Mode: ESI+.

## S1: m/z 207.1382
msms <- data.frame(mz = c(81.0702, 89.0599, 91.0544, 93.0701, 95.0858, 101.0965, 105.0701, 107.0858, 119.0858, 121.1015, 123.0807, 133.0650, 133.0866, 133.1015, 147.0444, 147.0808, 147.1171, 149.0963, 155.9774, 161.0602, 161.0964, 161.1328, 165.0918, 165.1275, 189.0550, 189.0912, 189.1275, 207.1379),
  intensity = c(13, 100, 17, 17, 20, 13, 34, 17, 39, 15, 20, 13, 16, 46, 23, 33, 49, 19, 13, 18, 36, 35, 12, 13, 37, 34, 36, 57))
Composition C13H19O2+; not identified further. Retention time: 14.3 min.

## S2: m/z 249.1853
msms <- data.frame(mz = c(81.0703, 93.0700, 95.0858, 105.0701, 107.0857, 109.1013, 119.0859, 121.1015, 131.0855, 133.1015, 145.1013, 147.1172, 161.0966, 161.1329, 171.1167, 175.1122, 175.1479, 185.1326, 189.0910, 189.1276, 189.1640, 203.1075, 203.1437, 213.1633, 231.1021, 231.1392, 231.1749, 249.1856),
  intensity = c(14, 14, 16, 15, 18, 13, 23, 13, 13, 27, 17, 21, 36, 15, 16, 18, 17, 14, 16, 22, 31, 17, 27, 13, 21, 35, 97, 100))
Fragment formulas: 231.1749 C16H23O+, 189.1640 C14H21+, 161.0966 C11H13O+. Composition C16H25O2+; not identified further. Retention time: 14.3 min.

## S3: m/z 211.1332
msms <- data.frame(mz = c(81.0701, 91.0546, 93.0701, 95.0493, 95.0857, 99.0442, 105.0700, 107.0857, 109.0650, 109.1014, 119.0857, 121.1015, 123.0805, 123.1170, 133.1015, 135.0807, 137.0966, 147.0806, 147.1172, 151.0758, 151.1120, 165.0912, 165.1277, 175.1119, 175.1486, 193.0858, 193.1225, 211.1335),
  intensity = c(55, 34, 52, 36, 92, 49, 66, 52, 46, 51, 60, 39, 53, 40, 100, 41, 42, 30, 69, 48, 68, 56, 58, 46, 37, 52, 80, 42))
Fragment formulas: 193.1225 C12H17O2+, 95.0857 C7H11+. Level 3: related to the [M+H]+ ion of Methyl jasmonate, CCC=CCC1C(=O)CCC1CC(=O)OC, with -CH2 (-14.0157 Da). That gives C12H18O3 ([M+H]+). Treat the relationship as a lead only. Retention time: 14.4 min.

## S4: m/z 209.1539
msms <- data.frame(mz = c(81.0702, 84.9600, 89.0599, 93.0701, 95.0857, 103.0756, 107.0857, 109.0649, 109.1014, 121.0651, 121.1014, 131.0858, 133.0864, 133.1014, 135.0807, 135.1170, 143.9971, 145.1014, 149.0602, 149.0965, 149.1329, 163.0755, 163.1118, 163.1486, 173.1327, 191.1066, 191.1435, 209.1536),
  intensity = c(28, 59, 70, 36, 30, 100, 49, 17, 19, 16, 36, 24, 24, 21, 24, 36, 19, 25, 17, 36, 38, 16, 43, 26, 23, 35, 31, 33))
Fragment formulas: 163.1118 C11H15O+, 149.1329 C11H17+, 107.0857 C8H11+, 103.0756 C5H11O2+. Likely formula C13H20O2 ([M+H]+, ion C13H21O2+). Retention time: 14.4 min.

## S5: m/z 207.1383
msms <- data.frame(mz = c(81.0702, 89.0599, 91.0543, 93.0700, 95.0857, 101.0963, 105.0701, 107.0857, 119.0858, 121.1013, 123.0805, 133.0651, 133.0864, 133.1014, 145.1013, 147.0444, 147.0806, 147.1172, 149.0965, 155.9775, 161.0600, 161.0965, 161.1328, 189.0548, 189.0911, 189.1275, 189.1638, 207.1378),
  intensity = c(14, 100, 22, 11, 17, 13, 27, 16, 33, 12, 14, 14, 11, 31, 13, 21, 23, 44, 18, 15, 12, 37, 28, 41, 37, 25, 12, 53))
Fragment formulas: 161.0965 C11H13O+, 147.1172 C11H15+. Composition C13H19O2+; not identified further. Retention time: 14.4 min.

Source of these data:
Source given for the study: environmental samples
Mass spectrometer: Q Exactive
Study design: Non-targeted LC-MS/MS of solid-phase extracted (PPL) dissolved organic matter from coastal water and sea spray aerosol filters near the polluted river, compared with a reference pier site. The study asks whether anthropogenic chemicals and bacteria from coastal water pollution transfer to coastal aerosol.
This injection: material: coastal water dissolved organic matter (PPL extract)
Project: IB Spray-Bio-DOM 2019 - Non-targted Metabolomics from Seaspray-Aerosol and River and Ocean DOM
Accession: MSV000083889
